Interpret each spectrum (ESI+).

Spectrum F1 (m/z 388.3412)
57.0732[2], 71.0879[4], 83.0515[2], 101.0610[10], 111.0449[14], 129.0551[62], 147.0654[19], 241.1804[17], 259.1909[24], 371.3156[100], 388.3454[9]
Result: The ion is C22H46NO4+. Class: Fatty Acyls. (p = 1.00). Eluted at 4.2 min.
Peak formulas, by exact mass: 111.0449 C6H7O2+; 129.0551 C6H9O3+; 147.0654 C6H11O4+; 259.1909 C14H27O4+ (C8H19N lost); 371.3156 C22H43O4+ (NH3 lost); 388.3454 C22H46NO4+ (precursor)

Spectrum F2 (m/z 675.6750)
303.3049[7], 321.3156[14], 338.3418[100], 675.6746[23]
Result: The ion is C44H87N2O2+. Class: Fatty Acyls. (p = 0.98). Eluted at 4.5 min.
Peak formulas, by exact mass: 303.3049 C22H39+; 321.3156 C22H41O+; 338.3418 C22H44NO+; 675.6746 C44H87N2O2+ (precursor)

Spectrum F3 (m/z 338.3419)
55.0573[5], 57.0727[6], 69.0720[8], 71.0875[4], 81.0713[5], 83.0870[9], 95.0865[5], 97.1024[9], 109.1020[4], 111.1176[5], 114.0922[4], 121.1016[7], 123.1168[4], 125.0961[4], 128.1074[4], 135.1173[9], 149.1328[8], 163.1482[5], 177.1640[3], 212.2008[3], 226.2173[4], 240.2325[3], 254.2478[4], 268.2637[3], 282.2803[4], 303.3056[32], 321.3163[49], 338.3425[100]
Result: The ion is C22H44NO+. Class: Fatty Acyls. (p = 1.00). Eluted at 4.5 min.
Peak formulas, by exact mass: 95.0865 C7H11+; 109.1020 C8H13+; 111.1176 C8H15+; 114.0922 C6H12NO+; 121.1016 C9H13+; 123.1168 C9H15+; 125.0961 C8H13O+; 128.1074 C7H14NO+; 135.1173 C10H15+; 149.1328 C11H17+ (C11H27NO lost); 163.1482 C12H19+ (C10H25NO lost); 177.1640 C13H21+ (C9H23NO lost); 212.2008 C13H26NO+ (C9H18 lost); 226.2173 C14H28NO+ (C8H16 lost); 240.2325 C15H30NO+ (C7H14 lost); 254.2478 C16H32NO+ (C6H12 lost); 268.2637 C17H34NO+ (C5H10 lost); 282.2803 C18H36NO+ (C4H8 lost); 303.3056 C22H39+ (H2O + NH3 lost); 321.3163 C22H41O+ (NH3 lost); 338.3425 C22H44NO+ (precursor)

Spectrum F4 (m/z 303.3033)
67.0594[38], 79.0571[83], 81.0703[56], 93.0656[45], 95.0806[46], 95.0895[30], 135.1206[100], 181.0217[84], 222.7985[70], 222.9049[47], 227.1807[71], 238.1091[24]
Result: Unknown. Eluted at 4.6 min.

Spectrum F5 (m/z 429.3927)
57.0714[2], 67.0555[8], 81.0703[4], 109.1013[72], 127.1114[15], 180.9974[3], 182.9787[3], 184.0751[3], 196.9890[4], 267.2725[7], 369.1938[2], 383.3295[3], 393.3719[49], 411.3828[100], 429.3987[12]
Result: Ion C26H53O4+, likely [M+H]+ of C26H52O4; structure open. (p = 0.99). Eluted at 4.6 min.
Peak formulas, by exact mass: 81.0703 C6H9+; 109.1013 C8H13+; 127.1114 C8H15O+; 393.3719 C26H49O2+ (2 H2O lost); 411.3828 C26H51O3+ (H2O lost); 429.3987 C26H53O4+ (precursor)

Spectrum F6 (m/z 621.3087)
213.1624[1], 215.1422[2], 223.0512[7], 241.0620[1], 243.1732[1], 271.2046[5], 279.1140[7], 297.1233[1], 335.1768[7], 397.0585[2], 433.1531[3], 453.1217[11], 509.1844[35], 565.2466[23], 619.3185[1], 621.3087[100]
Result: Ion C33H51O7P2+, likely [M+H]+ of C33H50O7P2; structure open. (p = 0.94). Eluted at 4.7 min.
Possible structures for C33H50O7P2 [M+H]+ (probability): CC(C)(C)c1ccc(OP2OCC3(CO2)COP(=O)(Oc2ccc(C(C)(C)C)cc2C(C)(C)C)OC3)c(C(C)(C)C)c1 (0.30); CC(C)(C)c1ccc(OP2(=O)OCC3(CO2)COP(=O)(c2ccc(C(C)(C)C)cc2C(C)(C)C)OC3)c(C(C)(C)C)c1 (in silico) (0.04); none of these (0.66)
Peak formulas, by exact mass: 215.1422 C15H19O+; 271.2046 C19H27O+; 397.0585 C17H19O7P2+; 433.1531 C19H31O7P2+ (C14H20 lost); 453.1217 C21H27O7P2+ (C12H24 lost); 509.1844 C25H35O7P2+ (C8H16 lost); 565.2466 C29H43O7P2+ (C4H8 lost); 621.3087 C33H51O7P2+ (precursor)

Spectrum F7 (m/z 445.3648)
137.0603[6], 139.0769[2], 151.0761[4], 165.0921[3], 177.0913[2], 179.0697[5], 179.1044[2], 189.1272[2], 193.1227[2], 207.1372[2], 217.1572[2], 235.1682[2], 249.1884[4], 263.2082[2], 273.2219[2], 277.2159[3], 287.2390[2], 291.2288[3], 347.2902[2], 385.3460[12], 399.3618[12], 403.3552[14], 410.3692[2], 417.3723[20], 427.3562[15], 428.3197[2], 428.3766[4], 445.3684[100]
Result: The ion is C29H49O3+. Class: Prenol lipids. (p = 0.97). Eluted at 4.9 min.
Possible structures for C29H48O3 [M+H]+ (probability): CC(=O)Oc1cc(C)c2c(c1)CCC(C)(CCCC(C)CCCC(C)CCCC(C)C)O2 (0.17); CC(=CCC1=C(C)C(=O)C2(C)OC2(C)C1=O)CCCC(C)CCCC(C)CCCC(C)C (0.05); Cc1c(C)c2c(c(C)c1O)CC(=O)C(C)(CCCC(C)CCCC(C)CCCC(C)C)O2 (0.03); none of these (0.75)
Peak formulas, by exact mass: 137.0603 C8H9O2+; 151.0761 C9H11O2+; 165.0921 C10H13O2+; 177.0913 C11H13O2+; 179.0697 C10H11O3+; 189.1272 C13H17O+; 193.1227 C12H17O2+; 207.1372 C13H19O2+; 273.2219 C19H29O+ (C10H20O2 lost); 277.2159 C18H29O2+ (C11H20O lost); 287.2390 C20H31O+ (C9H18O2 lost); 385.3460 C27H45O+ (C2H4O2 lost); 399.3618 C28H47O+ (CH2O2 lost); 417.3723 C28H49O2+ (CO lost); 427.3562 C29H47O2+ (H2O lost); 445.3684 C29H49O3+ (precursor)

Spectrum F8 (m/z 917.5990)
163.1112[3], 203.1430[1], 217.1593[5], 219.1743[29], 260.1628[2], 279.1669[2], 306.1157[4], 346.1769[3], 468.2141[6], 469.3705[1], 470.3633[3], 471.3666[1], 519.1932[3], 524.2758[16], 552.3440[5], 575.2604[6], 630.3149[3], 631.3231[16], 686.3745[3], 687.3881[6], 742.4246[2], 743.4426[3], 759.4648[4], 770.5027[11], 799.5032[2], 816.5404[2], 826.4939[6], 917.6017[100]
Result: No annotation. Eluted at 5.5 min.

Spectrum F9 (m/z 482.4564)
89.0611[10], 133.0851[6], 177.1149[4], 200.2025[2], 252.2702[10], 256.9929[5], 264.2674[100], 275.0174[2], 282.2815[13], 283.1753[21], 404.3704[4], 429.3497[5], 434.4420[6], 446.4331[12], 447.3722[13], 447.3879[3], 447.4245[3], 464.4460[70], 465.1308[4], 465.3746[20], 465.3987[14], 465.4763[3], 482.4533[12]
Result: Head-group and chain ions give ceramide: Cer 18:1;O2/12:0, C30H59NO3, [M+H]+. Eluted at 5.6 min.
Peak formulas, by exact mass: 252.2702 C17H34N+; 282.2815 C18H36NO+; 464.4460 C30H58NO2+ (H2O lost); 482.4533 C30H60NO3+ (precursor)

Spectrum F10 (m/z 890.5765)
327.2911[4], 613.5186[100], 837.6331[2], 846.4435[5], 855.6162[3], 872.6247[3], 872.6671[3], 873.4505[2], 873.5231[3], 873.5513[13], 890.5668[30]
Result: Level 3: PI 37:4 | C46H81O13P | [M+NH4]+. Eluted at 5.6 min.
Peak formulas, by exact mass: 613.5186 C40H69O4+; 873.5513 C46H82O13P+ (NH3 lost); 890.5668 C46H85NO13P+ (precursor)

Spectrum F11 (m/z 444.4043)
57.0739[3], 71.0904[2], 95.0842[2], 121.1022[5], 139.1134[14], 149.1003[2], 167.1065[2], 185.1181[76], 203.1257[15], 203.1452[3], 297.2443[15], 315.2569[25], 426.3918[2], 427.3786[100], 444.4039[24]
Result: The ion is C26H54NO4+. Another ion of the same compound would help confirm this. (p = 0.94). Eluted at 5.7 min.
Peak formulas, by exact mass: 121.1022 C9H13+; 185.1181 C10H17O3+; 427.3786 C26H51O4+ (NH3 lost); 444.4039 C26H54NO4+ (precursor)

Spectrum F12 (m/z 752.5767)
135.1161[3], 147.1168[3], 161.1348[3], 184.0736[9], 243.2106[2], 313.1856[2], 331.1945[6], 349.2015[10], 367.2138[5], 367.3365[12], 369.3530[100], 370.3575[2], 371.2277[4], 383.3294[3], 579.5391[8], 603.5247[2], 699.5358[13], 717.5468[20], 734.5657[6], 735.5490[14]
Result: Ion C47H78NO6+, likely [M+NH4]+ of C47H74O6; structure open. (p = 0.95). Eluted at 6.6 min.
Peak formulas, by exact mass: 349.2015 C20H29O5+; 367.2138 C20H31O6+; 367.3365 C27H43+; 369.3530 C27H45+; 699.5358 C47H71O4+ (2 H2O + NH3 lost); 717.5468 C47H73O5+ (H2O + NH3 lost)

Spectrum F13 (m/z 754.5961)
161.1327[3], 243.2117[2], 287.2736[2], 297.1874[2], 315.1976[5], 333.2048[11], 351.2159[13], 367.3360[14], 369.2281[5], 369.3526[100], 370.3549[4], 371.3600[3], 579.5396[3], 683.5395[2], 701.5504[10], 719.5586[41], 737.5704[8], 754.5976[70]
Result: Ion C47H80NO6+, likely [M+NH4]+ of C47H76O6; structure open. (p = 1.00). Eluted at 6.6 min.
Possible structures for C47H76O6 [M+NH4]+ (probability): CCCCCC(C=CC1C2CC(OO2)C1CC=CCCCC(=O)OC1CCC2(C)C(=CCC3C2CCC2(C)C(C(C)CCCC(C)C)CCC32)C1)OO (0.09); CCCCCC(O)C=CC1C(=O)CC(O)C1CC(=O)CCCCC(=O)OC1CCC2(C)C(=CCC3C2CCC2(C)C(C(C)CCCC(C)C)CCC32)C1 (in silico) (0.08); CCCCCC=CCC(C=CC1C2CC(OO2)C1CCCC(=O)OC1CCC2(C)C(=CCC3C2CCC2(C)C(C(C)CCCC(C)C)CCC32)C1)OO (0.06); CCCCCC=CC=CC1CC(C(CC=CCCCC(=O)OC2CCC3(C)C(=CCC4C3CCC3(C)C(C(C)CCCC(C)C)CCC43)C2)OO)OO1 (0.04); none of these (0.73)
Peak formulas, by exact mass: 315.1976 C20H27O3+; 333.2048 C20H29O4+; 351.2159 C20H31O5+; 367.3360 C27H43+; 369.2281 C20H33O6+; 369.3526 C27H45+; 701.5504 C47H73O4+ (2 H2O + NH3 lost); 719.5586 C47H75O5+ (H2O + NH3 lost); 737.5704 C47H77O6+ (NH3 lost); 754.5976 C47H80NO6+ (precursor)

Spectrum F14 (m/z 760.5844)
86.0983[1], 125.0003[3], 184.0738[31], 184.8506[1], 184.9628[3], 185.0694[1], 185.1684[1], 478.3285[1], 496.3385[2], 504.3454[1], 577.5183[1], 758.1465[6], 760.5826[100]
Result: Lipid: PC 34:1 (C42H82NO8P, [M+H]+). Sum composition; the individual chains are not resolved. Eluted at 6.7 min.
Peak formulas, by exact mass: 125.0003 C2H6O4P+; 184.0738 C5H15NO4P+; 496.3385 C24H51NO7P+; 760.5826 C42H83NO8P+ (precursor)

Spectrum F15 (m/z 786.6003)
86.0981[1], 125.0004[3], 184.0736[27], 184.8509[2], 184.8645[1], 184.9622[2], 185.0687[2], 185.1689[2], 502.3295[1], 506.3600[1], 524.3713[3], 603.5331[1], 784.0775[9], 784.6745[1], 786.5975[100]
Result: Level 3: PC 36:2 | C44H84NO8P | [M+H]+. Eluted at 6.9 min.
Peak formulas, by exact mass: 125.0004 C2H6O4P+; 184.0736 C5H15NO4P+; 502.3295 C26H49NO6P+; 524.3713 C26H55NO7P+; 603.5331 C39H71O4+ (C5H14NO4P lost); 786.5975 C44H85NO8P+ (precursor)

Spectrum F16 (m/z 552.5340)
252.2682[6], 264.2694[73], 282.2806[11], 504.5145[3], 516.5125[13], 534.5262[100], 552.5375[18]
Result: Cer 18:1;O2/17:0, C35H69NO3, [M+H]+; ceramide by its class-specific fragments. Double-bond positions are not determined. Eluted at 7.1 min.
Peak formulas, by exact mass: 252.2682 C17H34N+; 264.2694 C18H34N+; 282.2806 C18H36NO+; 516.5125 C35H66NO+ (2 H2O lost); 534.5262 C35H68NO2+ (H2O lost); 552.5375 C35H70NO3+ (precursor)

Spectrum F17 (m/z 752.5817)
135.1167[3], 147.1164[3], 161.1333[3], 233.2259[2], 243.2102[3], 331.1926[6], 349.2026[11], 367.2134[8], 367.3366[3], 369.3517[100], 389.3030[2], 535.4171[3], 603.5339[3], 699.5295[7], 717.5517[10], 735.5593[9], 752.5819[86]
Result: Ion C47H78NO6+, likely [M+NH4]+ of C47H74O6; structure open. (p = 0.96). Eluted at 7.1 min.
Peak formulas, by exact mass: 331.1926 C20H27O4+; 349.2026 C20H29O5+; 367.2134 C20H31O6+; 369.3517 C27H45+; 735.5593 C47H75O6+ (NH3 lost); 752.5819 C47H78NO6+ (precursor)

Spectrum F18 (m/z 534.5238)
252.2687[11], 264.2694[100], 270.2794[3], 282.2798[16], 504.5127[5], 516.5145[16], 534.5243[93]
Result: The ion is C35H68NO2+. (p = 1.00). Eluted at 7.1 min.
Peak formulas, by exact mass: 252.2687 C17H34N+; 264.2694 C18H34N+; 282.2798 C18H36NO+; 504.5127 C34H66NO+ (CH2O lost); 516.5145 C35H66NO+ (H2O lost); 534.5243 C35H68NO2+ (precursor)

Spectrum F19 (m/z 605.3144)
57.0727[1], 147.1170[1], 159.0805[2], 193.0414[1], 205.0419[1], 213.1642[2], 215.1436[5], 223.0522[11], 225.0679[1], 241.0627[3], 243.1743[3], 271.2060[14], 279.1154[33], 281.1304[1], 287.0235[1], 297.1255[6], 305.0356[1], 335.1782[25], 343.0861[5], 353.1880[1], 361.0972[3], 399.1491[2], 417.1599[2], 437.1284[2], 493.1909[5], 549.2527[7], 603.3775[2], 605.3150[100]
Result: Tentative: Bis (2,4-di-tert-butylphenyl) pentaerythritol diphosphite (C33H50O6P2, [M+H]+), CC(C)(C)c1ccc(OP2OCC3(CO2)COP(Oc2ccc(C(C)(C)C)cc2C(C)(C)C)OC3)c(C(C)(C)C)c1, or a close isomer. Eluted at 7.3 min.
Peak formulas, by exact mass: 159.0805 C11H11O+; 213.1642 C16H21+; 215.1436 C15H19O+; 223.0522 C11H12O3P+; 243.1743 C17H23O+; 271.2060 C19H27O+; 279.1154 C15H20O3P+; 335.1782 C19H28O3P+; 605.3150 C33H51O6P2+ (precursor)

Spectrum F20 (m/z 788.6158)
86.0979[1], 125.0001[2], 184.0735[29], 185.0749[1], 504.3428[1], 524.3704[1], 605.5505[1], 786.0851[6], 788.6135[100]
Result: Lipid: PC 36:1 (C44H86NO8P, [M+H]+). Eluted at 7.3 min.
Peak formulas, by exact mass: 125.0001 C2H6O4P+; 184.0735 C5H15NO4P+; 524.3704 C26H55NO7P+; 788.6135 C44H87NO8P+ (precursor)

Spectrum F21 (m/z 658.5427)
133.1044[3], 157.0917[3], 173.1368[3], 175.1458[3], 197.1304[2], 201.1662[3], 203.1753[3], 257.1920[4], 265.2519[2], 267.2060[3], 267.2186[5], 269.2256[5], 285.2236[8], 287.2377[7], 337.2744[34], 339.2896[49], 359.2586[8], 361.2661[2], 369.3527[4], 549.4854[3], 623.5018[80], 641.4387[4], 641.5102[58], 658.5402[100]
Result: [M+NH4]+ of DG 38:6, C41H68O5 (rule-based lipid annotation). Eluted at 7.3 min.
Peak formulas, by exact mass: 257.1920 C18H25O+; 269.2256 C20H29+; 285.2236 C20H29O+; 287.2377 C20H31O+; 337.2744 C21H37O3+; 339.2896 C21H39O3+; 359.2586 C23H35O3+; 369.3527 C27H45+; 623.5018 C41H67O4+ (H2O + NH3 lost); 658.5402 C41H72NO5+ (precursor)

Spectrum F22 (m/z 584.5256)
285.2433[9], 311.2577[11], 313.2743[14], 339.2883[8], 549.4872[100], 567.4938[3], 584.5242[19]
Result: Ion C35H70NO5+, likely [M+NH4]+ of C35H66O5; structure open. Class: Glycerolipids. (p = 1.00). Eluted at 7.5 min.
Peak formulas, by exact mass: 285.2433 C17H33O3+; 311.2577 C19H35O3+; 313.2743 C19H37O3+; 339.2883 C21H39O3+; 549.4872 C35H65O4+ (H2O + NH3 lost); 584.5242 C35H70NO5+ (precursor)

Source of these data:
Species: Rattus norvegicus
Material: plasma
Feeding state: Fed
Treatment: caloric restriction 40%
Method: reversed phase LC-QTOF
Genotype: low capacity runner
Time: 52 weeks of diet
Project: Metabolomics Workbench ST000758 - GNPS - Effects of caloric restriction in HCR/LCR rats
